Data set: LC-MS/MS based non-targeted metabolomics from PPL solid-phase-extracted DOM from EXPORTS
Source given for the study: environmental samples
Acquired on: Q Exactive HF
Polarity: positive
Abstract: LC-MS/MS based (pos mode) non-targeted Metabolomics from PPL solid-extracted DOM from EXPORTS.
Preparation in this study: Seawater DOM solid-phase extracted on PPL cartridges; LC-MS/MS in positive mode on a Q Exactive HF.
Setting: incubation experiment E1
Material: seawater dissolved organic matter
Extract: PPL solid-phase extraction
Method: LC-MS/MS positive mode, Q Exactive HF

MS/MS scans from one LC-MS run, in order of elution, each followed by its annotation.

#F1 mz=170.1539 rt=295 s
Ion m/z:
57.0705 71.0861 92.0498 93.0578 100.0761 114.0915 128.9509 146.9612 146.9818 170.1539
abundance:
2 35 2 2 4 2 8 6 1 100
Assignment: Ion formula C10H20NO+; adduct and structure open. Possibly formed in the source.
Annotated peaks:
- 57.0705 = C4H9+ (C6H11NO lost)
- 71.0861 = C5H11+ (C5H9NO lost)
- 100.0761 = C5H10NO+ (C5H10 lost)
- 114.0915 = C6H12NO+ (C4H8 lost)
- 170.1539 = C10H20NO+ precursor

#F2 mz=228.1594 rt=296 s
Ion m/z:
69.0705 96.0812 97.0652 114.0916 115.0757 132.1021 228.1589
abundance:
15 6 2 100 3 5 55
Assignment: Ion formula C12H22NO3+; adduct and structure open. Possibly formed in the source.
Annotated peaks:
- 69.0705 = C5H9+ (C7H13NO3 lost)
- 96.0812 = C6H10N+ (C6H12O3 lost)
- 114.0916 = C6H12NO+ (C6H10O2 lost)
- 132.1021 = C6H14NO2+ (C6H8O lost)
- 228.1589 = C12H22NO3+ precursor

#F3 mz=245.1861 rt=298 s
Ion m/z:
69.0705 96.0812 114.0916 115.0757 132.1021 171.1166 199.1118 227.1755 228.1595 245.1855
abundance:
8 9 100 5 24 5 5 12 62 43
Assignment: Ion formula C12H25N2O3+; adduct and structure open. Class: Fatty Acyls.
Annotated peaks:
- 69.0705 = C5H9+ (C7H16N2O3 lost)
- 96.0812 = C6H10N+ (C6H15NO3 lost)
- 114.0916 = C6H12NO+ (C6H13NO2 lost)
- 115.0757 = C6H11O2+ (C6H14N2O lost)
- 132.1021 = C6H14NO2+ (C6H11NO lost)
- 227.1755 = C12H23N2O2+ (H2O lost)
- 228.1595 = C12H22NO3+ (NH3 lost)
- 245.1855 = C12H25N2O3+ precursor

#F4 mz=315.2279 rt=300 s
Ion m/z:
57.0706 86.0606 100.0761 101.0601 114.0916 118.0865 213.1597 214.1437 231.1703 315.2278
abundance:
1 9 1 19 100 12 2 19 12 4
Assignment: Ion formula C16H31N2O4+; adduct and structure open.
Annotated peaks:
- 86.0606 = C4H8NO+
- 101.0601 = C5H9O2+
- 114.0916 = C6H12NO+
- 118.0865 = C5H12NO2+ (C11H19NO2 lost)
- 214.1437 = C11H20NO3+ (C5H11NO lost)
- 231.1703 = C11H23N2O3+ (C5H8O lost)
- 315.2278 = C16H31N2O4+ precursor

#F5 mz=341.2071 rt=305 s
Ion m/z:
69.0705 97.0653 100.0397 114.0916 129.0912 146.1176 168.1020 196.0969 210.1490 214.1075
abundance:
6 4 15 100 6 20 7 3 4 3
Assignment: Ion formula C17H29N2O5+; adduct and structure open.
Annotated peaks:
- 69.0705 = C5H9+
- 97.0653 = C6H9O+
- 100.0397 = C4H6NO2+
- 114.0916 = C6H12NO+
- 129.0912 = C7H13O2+
- 146.1176 = C7H16NO2+ (C10H13NO3 lost)
- 168.1020 = C9H14NO2+ (C8H15NO3 lost)

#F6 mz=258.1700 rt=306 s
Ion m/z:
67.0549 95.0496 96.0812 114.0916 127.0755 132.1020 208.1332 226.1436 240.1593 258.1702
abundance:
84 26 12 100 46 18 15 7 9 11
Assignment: Ion C13H24NO4+, likely [M+H]+ of C13H23NO4; structure open. Class: Fatty Acyls.
Annotated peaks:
- 67.0549 = C5H7+ (C8H17NO4 lost)
- 95.0496 = C6H7O+ (C7H17NO3 lost)
- 96.0812 = C6H10N+ (C7H14O4 lost)
- 114.0916 = C6H12NO+ (C7H12O3 lost)
- 127.0755 = C7H11O2+ (C6H13NO2 lost)
- 132.1020 = C6H14NO2+ (C7H10O2 lost)
- 208.1332 = C12H18NO2+ (CH6O2 lost)
- 226.1436 = C12H20NO3+ (CH4O lost)
- 240.1593 = C13H22NO3+ (H2O lost)
- 258.1702 = C13H24NO4+ precursor

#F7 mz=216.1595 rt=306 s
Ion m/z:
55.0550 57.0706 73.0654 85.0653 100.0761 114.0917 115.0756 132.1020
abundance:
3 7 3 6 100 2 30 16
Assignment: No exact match. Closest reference: Val-C5:0, CCCCC(=O)NC(C(=O)O)C(C)C ([M+H]+ 202.1438), shifted by +14.0157 (+CH2). Likely C11H21NO3, observed as [M+H]+. Probably one more CH2 (methylated form or homolog); the site is not known.
Annotated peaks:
- 57.0706 = C4H9+ (C7H13NO3 lost)
- 73.0654 = C4H9O+ (C7H13NO2 lost)
- 85.0653 = C5H9O+ (C6H13NO2 lost)
- 100.0761 = C5H10NO+ (C6H12O2 lost)
- 114.0917 = C6H12NO+ (C5H10O2 lost)
- 115.0756 = C6H11O2+ (C5H11NO lost)
- 132.1020 = C6H14NO2+ (C5H8O lost)

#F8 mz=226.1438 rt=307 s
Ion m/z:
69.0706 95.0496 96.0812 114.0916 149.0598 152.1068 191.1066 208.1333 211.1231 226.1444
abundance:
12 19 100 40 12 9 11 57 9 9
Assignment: Ion formula C12H20NO3+; adduct and structure open.
Annotated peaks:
- 69.0706 = C5H9+ (C7H11NO3 lost)
- 95.0496 = C6H7O+ (C6H13NO2 lost)
- 96.0812 = C6H10N+ (C6H10O3 lost)
- 114.0916 = C6H12NO+ (C6H8O2 lost)
- 149.0598 = C9H9O2+ (C3H11NO lost)
- 152.1068 = C9H14NO+ (C3H6O2 lost)
- 191.1066 = C12H15O2+ (H2O + NH3 lost)
- 208.1333 = C12H18NO2+ (H2O lost)
- 226.1444 = C12H20NO3+ precursor

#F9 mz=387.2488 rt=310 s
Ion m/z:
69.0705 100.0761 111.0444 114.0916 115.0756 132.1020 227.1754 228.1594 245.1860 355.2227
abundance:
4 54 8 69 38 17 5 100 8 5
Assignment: Ion C19H35N2O6+, likely [M+H]+ of C19H34N2O6; structure open.
Annotated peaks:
- 69.0705 = C5H9+
- 100.0761 = C5H10NO+
- 111.0444 = C6H7O2+
- 114.0916 = C6H12NO+
- 115.0756 = C6H11O2+
- 132.1020 = C6H14NO2+
- 227.1754 = C12H23N2O2+ (C7H12O4 lost)
- 228.1594 = C12H22NO3+ (C7H13NO3 lost)
- 245.1860 = C12H25N2O3+ (C7H10O3 lost)
- 355.2227 = C18H31N2O5+ (CH4O lost)

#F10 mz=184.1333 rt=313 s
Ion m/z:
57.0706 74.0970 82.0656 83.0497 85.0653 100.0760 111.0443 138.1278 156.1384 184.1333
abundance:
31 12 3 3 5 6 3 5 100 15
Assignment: Ion formula C10H18NO2+; adduct and structure open. Possibly formed in the source.
Annotated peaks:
- 57.0706 = C4H9+ (C6H9NO2 lost)
- 74.0970 = C4H12N+ (C6H6O2 lost)
- 85.0653 = C5H9O+ (C5H9NO lost)
- 100.0760 = C5H10NO+ (C5H8O lost)
- 138.1278 = C9H16N+ (CH2O2 lost)
- 156.1384 = C9H18NO+ (CO lost)
- 184.1333 = C10H18NO2+ precursor

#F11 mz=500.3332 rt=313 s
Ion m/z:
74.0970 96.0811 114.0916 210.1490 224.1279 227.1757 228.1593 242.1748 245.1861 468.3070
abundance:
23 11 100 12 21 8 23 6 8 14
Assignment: Ion C25H46N3O7+, likely [M+H]+ of C25H45N3O7; structure open.
Annotated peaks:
- 74.0970 = C4H12N+
- 96.0811 = C6H10N+
- 114.0916 = C6H12NO+
- 210.1490 = C12H20NO2+
- 224.1279 = C12H18NO3+
- 227.1757 = C12H23N2O2+
- 228.1593 = C12H22NO3+
- 242.1748 = C13H24NO3+
- 245.1861 = C12H25N2O3+
- 468.3070 = C24H42N3O6+ (CH4O lost)

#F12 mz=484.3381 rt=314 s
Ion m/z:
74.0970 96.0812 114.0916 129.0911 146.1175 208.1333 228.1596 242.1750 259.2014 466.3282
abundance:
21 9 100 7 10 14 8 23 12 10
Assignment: Ion C25H46N3O6+, likely [M+H]+ of C25H45N3O6; structure open.
Annotated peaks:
- 74.0970 = C4H12N+
- 96.0812 = C6H10N+
- 114.0916 = C6H12NO+
- 129.0911 = C7H13O2+
- 146.1175 = C7H16NO2+
- 208.1333 = C12H18NO2+
- 228.1596 = C12H22NO3+
- 242.1750 = C13H24NO3+
- 259.2014 = C13H27N2O3+
- 466.3282 = C25H44N3O5+ (H2O lost)

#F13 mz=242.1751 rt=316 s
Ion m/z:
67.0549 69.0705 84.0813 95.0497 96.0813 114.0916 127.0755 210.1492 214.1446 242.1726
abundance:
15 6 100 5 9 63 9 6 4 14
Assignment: Ion formula C13H24NO3+; adduct and structure open. Possibly formed in the source.
Annotated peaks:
- 67.0549 = C5H7+ (C8H17NO3 lost)
- 69.0705 = C5H9+ (C8H15NO3 lost)
- 84.0813 = C5H10N+ (C8H14O3 lost)
- 95.0497 = C6H7O+ (C7H17NO2 lost)
- 96.0813 = C6H10N+ (C7H14O3 lost)
- 114.0916 = C6H12NO+ (C7H12O2 lost)
- 127.0755 = C7H11O2+ (C6H13NO lost)
- 210.1492 = C12H20NO2+ (CH4O lost)

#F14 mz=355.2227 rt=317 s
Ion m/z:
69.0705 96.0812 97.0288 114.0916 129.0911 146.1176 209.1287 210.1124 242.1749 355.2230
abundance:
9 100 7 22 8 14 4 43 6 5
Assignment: Ion formula C18H31N2O5+; adduct and structure open.
Annotated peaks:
- 69.0705 = C5H9+
- 96.0812 = C6H10N+
- 97.0288 = C5H5O2+
- 114.0916 = C6H12NO+
- 129.0911 = C7H13O2+
- 146.1176 = C7H16NO2+
- 209.1287 = C11H17N2O2+ (C7H14O3 lost)
- 210.1124 = C11H16NO3+ (C7H15NO2 lost)
- 242.1749 = C13H24NO3+ (C5H7NO2 lost)
- 355.2230 = C18H31N2O5+ precursor

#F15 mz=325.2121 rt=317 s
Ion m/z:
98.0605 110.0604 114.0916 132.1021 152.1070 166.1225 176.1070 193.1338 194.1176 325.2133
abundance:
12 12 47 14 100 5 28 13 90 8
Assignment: Ion C17H29N2O4+, likely [M+H]+ of C17H28N2O4; structure open.
Annotated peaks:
- 98.0605 = C5H8NO+
- 110.0604 = C6H8NO+
- 114.0916 = C6H12NO+
- 132.1021 = C6H14NO2+ (C11H15NO2 lost)
- 152.1070 = C9H14NO+ (C8H15NO3 lost)
- 166.1225 = C10H16NO+ (C7H13NO3 lost)
- 176.1070 = C11H14NO+ (C6H15NO3 lost)
- 193.1338 = C11H17N2O+ (C6H12O3 lost)
- 194.1176 = C11H16NO2+ (C6H13NO2 lost)
- 325.2133 = C17H29N2O4+ precursor
Structure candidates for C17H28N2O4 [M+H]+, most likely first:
- C#CCCC(=O)NCCCCCC(=O)NCCCCCC(=O)O (in silico) 0.10
- not listed 0.90

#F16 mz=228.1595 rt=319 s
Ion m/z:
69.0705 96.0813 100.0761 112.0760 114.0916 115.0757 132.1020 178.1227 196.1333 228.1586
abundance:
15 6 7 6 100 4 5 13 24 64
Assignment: Ion formula C12H22NO3+; adduct and structure open. Possibly formed in the source.
Annotated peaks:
- 69.0705 = C5H9+ (C7H13NO3 lost)
- 96.0813 = C6H10N+ (C6H12O3 lost)
- 100.0761 = C5H10NO+ (C7H12O2 lost)
- 112.0760 = C6H10NO+ (C6H12O2 lost)
- 114.0916 = C6H12NO+ (C6H10O2 lost)
- 132.1020 = C6H14NO2+ (C6H8O lost)
- 178.1227 = C11H16NO+ (CH6O2 lost)
- 196.1333 = C11H18NO2+ (CH4O lost)
- 228.1586 = C12H22NO3+ precursor

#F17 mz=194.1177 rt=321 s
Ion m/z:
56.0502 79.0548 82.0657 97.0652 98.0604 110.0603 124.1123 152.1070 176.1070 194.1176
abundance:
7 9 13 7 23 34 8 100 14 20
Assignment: Ion formula C11H16NO2+; adduct and structure open.
Annotated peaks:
- 56.0502 = C3H6N+ (C8H10O2 lost)
- 79.0548 = C6H7+ (C5H9NO2 lost)
- 82.0657 = C5H8N+ (C6H8O2 lost)
- 97.0652 = C6H9O+ (C5H7NO lost)
- 98.0604 = C5H8NO+ (C6H8O lost)
- 110.0603 = C6H8NO+ (C5H8O lost)
- 124.1123 = C8H14N+ (C3H2O2 lost)
- 152.1070 = C9H14NO+ (C2H2O lost)
- 176.1070 = C11H14NO+ (H2O lost)
- 194.1176 = C11H16NO2+ precursor

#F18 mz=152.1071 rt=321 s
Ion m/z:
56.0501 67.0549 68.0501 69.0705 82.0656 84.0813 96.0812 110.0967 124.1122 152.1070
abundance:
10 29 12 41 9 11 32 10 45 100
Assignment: Ion formula C9H14NO+; adduct and structure open. May be an in-source fragment of F15.
Annotated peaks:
- 56.0501 = C3H6N+ (C6H8O lost)
- 67.0549 = C5H7+ (C4H7NO lost)
- 68.0501 = C4H6N+ (C5H8O lost)
- 69.0705 = C5H9+ (C4H5NO lost)
- 82.0656 = C5H8N+ (C4H6O lost)
- 84.0813 = C5H10N+ (C4H4O lost)
- 96.0812 = C6H10N+ (C3H4O lost)
- 110.0967 = C7H12N+ (C2H2O lost)
- 124.1122 = C8H14N+ (CO lost)
- 152.1070 = C9H14NO+ precursor

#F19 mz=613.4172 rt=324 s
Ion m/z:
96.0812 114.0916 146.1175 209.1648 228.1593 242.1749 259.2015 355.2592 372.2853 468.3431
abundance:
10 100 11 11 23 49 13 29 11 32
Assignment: Ion C31H57N4O8+, likely [M+H]+ of C31H56N4O8; structure open.
Annotated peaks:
- 96.0812 = C6H10N+
- 114.0916 = C6H12NO+
- 146.1175 = C7H16NO2+
- 209.1648 = C12H21N2O+
- 228.1593 = C12H22NO3+
- 242.1749 = C13H24NO3+
- 259.2015 = C13H27N2O3+
- 355.2592 = C19H35N2O4+
- 468.3431 = C25H46N3O5+ (C6H11NO3 lost)

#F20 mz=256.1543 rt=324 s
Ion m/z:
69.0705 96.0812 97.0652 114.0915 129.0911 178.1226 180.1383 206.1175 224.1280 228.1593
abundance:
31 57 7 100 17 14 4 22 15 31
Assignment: Ion formula C13H22NO4+; adduct and structure open. Class: Fatty Acyls.
Annotated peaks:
- 69.0705 = C5H9+ (C8H13NO4 lost)
- 96.0812 = C6H10N+ (C7H12O4 lost)
- 97.0652 = C6H9O+ (C7H13NO3 lost)
- 114.0915 = C6H12NO+ (C7H10O3 lost)
- 129.0911 = C7H13O2+ (C6H9NO2 lost)
- 178.1226 = C11H16NO+ (C2H6O3 lost)
- 180.1383 = C11H18NO+ (C2H4O3 lost)
- 206.1175 = C12H16NO2+ (CH6O2 lost)
- 224.1280 = C12H18NO3+ (CH4O lost)
- 228.1593 = C12H22NO3+ (CO lost)

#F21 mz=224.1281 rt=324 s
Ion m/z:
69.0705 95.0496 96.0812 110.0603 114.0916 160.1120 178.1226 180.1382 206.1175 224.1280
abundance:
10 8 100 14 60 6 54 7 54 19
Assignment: Ion formula C12H18NO3+; adduct and structure open.
Annotated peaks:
- 69.0705 = C5H9+ (C7H9NO3 lost)
- 95.0496 = C6H7O+ (C6H11NO2 lost)
- 96.0812 = C6H10N+ (C6H8O3 lost)
- 110.0603 = C6H8NO+ (C6H10O2 lost)
- 114.0916 = C6H12NO+ (C6H6O2 lost)
- 160.1120 = C11H14N+ (CH2O2 + H2O lost)
- 178.1226 = C11H16NO+ (CH2O2 lost)
- 180.1382 = C11H18NO+ (CO2 lost)
- 206.1175 = C12H16NO2+ (H2O lost)
- 224.1280 = C12H18NO3+ precursor

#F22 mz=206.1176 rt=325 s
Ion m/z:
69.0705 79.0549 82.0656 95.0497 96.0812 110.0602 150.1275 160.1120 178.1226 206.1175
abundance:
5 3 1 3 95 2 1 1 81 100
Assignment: Ion formula C12H16NO2+; adduct and structure open.
Annotated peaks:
- 69.0705 = C5H9+ (C7H7NO2 lost)
- 96.0812 = C6H10N+ (C6H6O2 lost)
- 178.1226 = C11H16NO+ (CO lost)
- 206.1175 = C12H16NO2+ precursor

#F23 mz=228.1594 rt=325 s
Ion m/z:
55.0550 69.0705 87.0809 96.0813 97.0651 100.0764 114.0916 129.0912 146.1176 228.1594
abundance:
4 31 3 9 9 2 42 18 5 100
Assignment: Ion formula C12H22NO3+; adduct and structure open.
Annotated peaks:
- 55.0550 = C4H7+ (C8H15NO3 lost)
- 69.0705 = C5H9+ (C7H13NO3 lost)
- 87.0809 = C5H11O+ (C7H11NO2 lost)
- 96.0813 = C6H10N+ (C6H12O3 lost)
- 97.0651 = C6H9O+ (C6H13NO2 lost)
- 100.0764 = C5H10NO+ (C7H12O2 lost)
- 114.0916 = C6H12NO+ (C6H10O2 lost)
- 129.0912 = C7H13O2+ (C5H9NO lost)
- 146.1176 = C7H16NO2+ (C5H6O lost)
- 228.1594 = C12H22NO3+ precursor

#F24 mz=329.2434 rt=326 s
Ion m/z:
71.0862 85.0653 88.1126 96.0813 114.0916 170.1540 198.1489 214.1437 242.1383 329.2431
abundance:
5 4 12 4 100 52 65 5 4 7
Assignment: Ion C17H33N2O4+, likely [M+H]+ of C17H32N2O4; structure open.
Annotated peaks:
- 71.0862 = C5H11+
- 88.1126 = C5H14N+
- 114.0916 = C6H12NO+
- 170.1540 = C10H20NO+ (C7H13NO3 lost)
- 198.1489 = C11H20NO2+ (C6H13NO2 lost)
- 214.1437 = C11H20NO3+ (C6H13NO lost)
- 329.2431 = C17H33N2O4+ precursor
Structure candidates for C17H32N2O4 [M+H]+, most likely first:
- CCCCCNC(=O)CCCCC(=O)NCCCCCC(=O)O (in silico) 0.21
- not listed 0.79

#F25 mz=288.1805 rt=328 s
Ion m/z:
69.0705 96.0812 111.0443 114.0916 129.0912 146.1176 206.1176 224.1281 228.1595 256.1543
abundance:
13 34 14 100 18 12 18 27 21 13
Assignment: Ion C14H26NO5+, likely [M+H]+ of C14H25NO5; structure open.
Annotated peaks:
- 69.0705 = C5H9+
- 96.0812 = C6H10N+ (C8H16O5 lost)
- 111.0443 = C6H7O2+ (C8H19NO3 lost)
- 114.0916 = C6H12NO+ (C8H14O4 lost)
- 129.0912 = C7H13O2+ (C7H13NO3 lost)
- 146.1176 = C7H16NO2+ (C7H10O3 lost)
- 206.1176 = C12H16NO2+ (C2H10O3 lost)
- 224.1281 = C12H18NO3+ (C2H8O2 lost)
- 228.1595 = C12H22NO3+ (C2H4O2 lost)
- 256.1543 = C13H22NO4+ (CH4O lost)
Structure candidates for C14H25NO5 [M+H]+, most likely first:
- COC(=O)CCCCCNC(=O)CCCCCC(=O)O (in silico) 0.10
- COC(=O)CCCCCNC(=O)CCCCC(=O)OC (in silico) 0.05
- not listed 0.85

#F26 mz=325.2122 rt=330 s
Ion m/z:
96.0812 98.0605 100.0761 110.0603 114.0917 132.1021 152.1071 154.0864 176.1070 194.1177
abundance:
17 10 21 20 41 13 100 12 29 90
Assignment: Ion formula C17H29N2O4+; adduct and structure open.
Annotated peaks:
- 96.0812 = C6H10N+
- 98.0605 = C5H8NO+
- 100.0761 = C5H10NO+
- 110.0603 = C6H8NO+
- 114.0917 = C6H12NO+
- 132.1021 = C6H14NO2+ (C11H15NO2 lost)
- 152.1071 = C9H14NO+ (C8H15NO3 lost)
- 154.0864 = C8H12NO2+ (C9H17NO2 lost)
- 176.1070 = C11H14NO+ (C6H15NO3 lost)
- 194.1177 = C11H16NO2+ (C6H13NO2 lost)

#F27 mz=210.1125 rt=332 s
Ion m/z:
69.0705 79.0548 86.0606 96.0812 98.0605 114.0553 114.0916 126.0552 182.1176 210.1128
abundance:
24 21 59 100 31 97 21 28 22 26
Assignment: Ion formula C11H16NO3+; adduct and structure open.
Annotated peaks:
- 69.0705 = C5H9+ (C6H7NO3 lost)
- 79.0548 = C6H7+ (C5H9NO3 lost)
- 86.0606 = C4H8NO+ (C7H8O2 lost)
- 96.0812 = C6H10N+ (C5H6O3 lost)
- 98.0605 = C5H8NO+ (C6H8O2 lost)
- 114.0553 = C5H8NO2+ (C6H8O lost)
- 114.0916 = C6H12NO+ (C5H4O2 lost)
- 126.0552 = C6H8NO2+ (C5H8O lost)
- 182.1176 = C10H16NO2+ (CO lost)
- 210.1128 = C11H16NO3+ precursor

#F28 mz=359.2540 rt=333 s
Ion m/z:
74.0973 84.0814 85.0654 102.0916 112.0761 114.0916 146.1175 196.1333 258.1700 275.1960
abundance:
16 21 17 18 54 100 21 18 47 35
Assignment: Ion C18H35N2O5+, likely [M+H]+ of C18H34N2O5; structure open.
Annotated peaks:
- 74.0973 = C4H12N+
- 84.0814 = C5H10N+
- 85.0654 = C5H9O+
- 102.0916 = C5H12NO+
- 112.0761 = C6H10NO+
- 114.0916 = C6H12NO+
- 146.1175 = C7H16NO2+
- 196.1333 = C11H18NO2+ (C7H17NO3 lost)
- 258.1700 = C13H24NO4+ (C5H11NO lost)

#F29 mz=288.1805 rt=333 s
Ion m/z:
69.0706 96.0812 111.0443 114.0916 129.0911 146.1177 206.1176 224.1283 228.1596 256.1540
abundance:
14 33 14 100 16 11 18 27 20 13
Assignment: Ion C14H26NO5+, likely [M+H]+ of C14H25NO5; structure open.
Annotated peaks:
- 69.0706 = C5H9+
- 96.0812 = C6H10N+ (C8H16O5 lost)
- 111.0443 = C6H7O2+ (C8H19NO3 lost)
- 114.0916 = C6H12NO+ (C8H14O4 lost)
- 129.0911 = C7H13O2+ (C7H13NO3 lost)
- 146.1177 = C7H16NO2+ (C7H10O3 lost)
- 206.1176 = C12H16NO2+ (C2H10O3 lost)
- 224.1283 = C12H18NO3+ (C2H8O2 lost)
- 228.1596 = C12H22NO3+ (C2H4O2 lost)
Structure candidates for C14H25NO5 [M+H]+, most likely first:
- COC(=O)CCCCCNC(=O)CCCCCC(=O)O (in silico) 0.10
- COC(=O)CCCCCNC(=O)CCCCC(=O)OC (in silico) 0.05
- not listed 0.85

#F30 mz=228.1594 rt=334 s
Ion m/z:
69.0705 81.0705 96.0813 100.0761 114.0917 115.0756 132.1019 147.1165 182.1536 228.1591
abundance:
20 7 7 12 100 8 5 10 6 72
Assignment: Ion formula C12H22NO3+; adduct and structure open. Possibly an in-source product of F29.
Annotated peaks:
- 69.0705 = C5H9+ (C7H13NO3 lost)
- 81.0705 = C6H9+ (C6H13NO3 lost)
- 96.0813 = C6H10N+ (C6H12O3 lost)
- 100.0761 = C5H10NO+ (C7H12O2 lost)
- 114.0917 = C6H12NO+ (C6H10O2 lost)
- 115.0756 = C6H11O2+ (C6H11NO lost)
- 132.1019 = C6H14NO2+ (C6H8O lost)
- 147.1165 = C11H15+ (CH7NO3 lost)
- 182.1536 = C11H20NO+ (CH2O2 lost)
- 228.1591 = C12H22NO3+ precursor

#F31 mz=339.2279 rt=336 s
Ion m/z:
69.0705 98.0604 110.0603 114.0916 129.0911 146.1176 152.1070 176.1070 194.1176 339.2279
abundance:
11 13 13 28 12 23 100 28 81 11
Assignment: Ion formula C18H31N2O4+; adduct and structure open.
Annotated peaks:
- 69.0705 = C5H9+
- 98.0604 = C5H8NO+
- 110.0603 = C6H8NO+
- 114.0916 = C6H12NO+
- 129.0911 = C7H13O2+
- 146.1176 = C7H16NO2+ (C11H15NO2 lost)
- 152.1070 = C9H14NO+ (C9H17NO3 lost)
- 176.1070 = C11H14NO+ (C7H17NO3 lost)
- 194.1176 = C11H16NO2+ (C7H15NO2 lost)
- 339.2279 = C18H31N2O4+ precursor

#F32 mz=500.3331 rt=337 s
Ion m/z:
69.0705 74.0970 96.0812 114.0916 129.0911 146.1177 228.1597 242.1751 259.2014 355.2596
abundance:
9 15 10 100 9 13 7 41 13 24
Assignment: Ion C25H46N3O7+, likely [M+H]+ of C25H45N3O7; structure open.
Annotated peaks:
- 69.0705 = C5H9+
- 74.0970 = C4H12N+
- 96.0812 = C6H10N+
- 114.0916 = C6H12NO+
- 129.0911 = C7H13O2+
- 146.1177 = C7H16NO2+
- 228.1597 = C12H22NO3+
- 242.1751 = C13H24NO3+
- 259.2014 = C13H27N2O3+
- 355.2596 = C19H35N2O4+ (C6H11NO3 lost)

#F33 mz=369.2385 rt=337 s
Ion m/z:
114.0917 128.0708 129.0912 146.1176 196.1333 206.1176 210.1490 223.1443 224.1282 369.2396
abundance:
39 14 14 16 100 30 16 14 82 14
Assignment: Ion formula C19H33N2O5+; adduct and structure open.
Annotated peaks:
- 114.0917 = C6H12NO+
- 128.0708 = C6H10NO2+
- 129.0912 = C7H13O2+
- 146.1176 = C7H16NO2+
- 196.1333 = C11H18NO2+ (C8H15NO3 lost)
- 206.1176 = C12H16NO2+ (C7H17NO3 lost)
- 210.1490 = C12H20NO2+ (C7H13NO3 lost)
- 223.1443 = C12H19N2O2+ (C7H14O3 lost)
- 224.1282 = C12H18NO3+ (C7H15NO2 lost)
- 369.2396 = C19H33N2O5+ precursor

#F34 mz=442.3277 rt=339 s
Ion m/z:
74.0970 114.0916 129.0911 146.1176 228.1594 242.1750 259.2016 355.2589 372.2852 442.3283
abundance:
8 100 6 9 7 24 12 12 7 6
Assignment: Ion C23H44N3O5+, likely [M+H]+ of C23H43N3O5; structure open. Class: Fatty Acyls.
Annotated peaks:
- 74.0970 = C4H12N+
- 114.0916 = C6H12NO+
- 129.0911 = C7H13O2+
- 146.1176 = C7H16NO2+
- 228.1594 = C12H22NO3+
- 242.1750 = C13H24NO3+
- 259.2016 = C13H27N2O3+ (C10H17NO2 lost)
- 442.3283 = C23H44N3O5+ precursor
Structure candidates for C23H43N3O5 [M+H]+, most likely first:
- CCCC(=O)NCCCCCC(=O)NCCCCCC(=O)NCCCCCC(=O)OC (in silico) 0.11
- not listed 0.89

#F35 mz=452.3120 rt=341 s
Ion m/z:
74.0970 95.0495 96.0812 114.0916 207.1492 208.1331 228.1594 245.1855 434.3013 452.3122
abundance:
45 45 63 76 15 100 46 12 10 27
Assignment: Ion C24H42N3O5+, likely [M+H]+ of C24H41N3O5; structure open.
Annotated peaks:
- 74.0970 = C4H12N+
- 95.0495 = C6H7O+
- 96.0812 = C6H10N+
- 114.0916 = C6H12NO+
- 207.1492 = C12H19N2O+
- 208.1331 = C12H18NO2+
- 228.1594 = C12H22NO3+
- 434.3013 = C24H40N3O4+ (H2O lost)
- 452.3122 = C24H42N3O5+ precursor

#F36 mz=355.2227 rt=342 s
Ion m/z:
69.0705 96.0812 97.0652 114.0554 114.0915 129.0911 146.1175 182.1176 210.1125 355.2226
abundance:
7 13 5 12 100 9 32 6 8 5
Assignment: Ion formula C18H31N2O5+; adduct and structure open.
Annotated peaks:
- 69.0705 = C5H9+
- 96.0812 = C6H10N+
- 97.0652 = C6H9O+
- 114.0554 = C5H8NO2+
- 114.0915 = C6H12NO+
- 129.0911 = C7H13O2+
- 146.1175 = C7H16NO2+
- 182.1176 = C10H16NO2+ (C8H15NO3 lost)
- 210.1125 = C11H16NO3+ (C7H15NO2 lost)
- 355.2226 = C18H31N2O5+ precursor

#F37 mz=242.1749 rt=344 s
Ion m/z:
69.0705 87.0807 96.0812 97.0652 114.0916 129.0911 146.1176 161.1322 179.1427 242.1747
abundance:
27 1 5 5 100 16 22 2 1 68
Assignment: Ion formula C13H24NO3+; adduct and structure open.
Annotated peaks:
- 69.0705 = C5H9+ (C8H15NO3 lost)
- 96.0812 = C6H10N+ (C7H14O3 lost)
- 97.0652 = C6H9O+ (C7H15NO2 lost)
- 114.0916 = C6H12NO+ (C7H12O2 lost)
- 129.0911 = C7H13O2+ (C6H11NO lost)
- 146.1176 = C7H16NO2+ (C6H8O lost)
- 242.1747 = C13H24NO3+ precursor

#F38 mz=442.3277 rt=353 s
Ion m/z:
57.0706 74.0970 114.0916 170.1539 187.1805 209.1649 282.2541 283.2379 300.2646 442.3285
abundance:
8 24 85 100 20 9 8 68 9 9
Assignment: Ion C23H44N3O5+, likely [M+H]+ of C23H43N3O5; structure open. Class: Fatty Acyls.
Annotated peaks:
- 57.0706 = C4H9+
- 74.0970 = C4H12N+
- 114.0916 = C6H12NO+
- 170.1539 = C10H20NO+
- 187.1805 = C10H23N2O+
- 209.1649 = C12H21N2O+
- 282.2541 = C16H32N3O+ (C7H12O4 lost)
- 283.2379 = C16H31N2O2+ (C7H13NO3 lost)
- 300.2646 = C16H34N3O2+ (C7H10O3 lost)
- 442.3285 = C23H44N3O5+ precursor
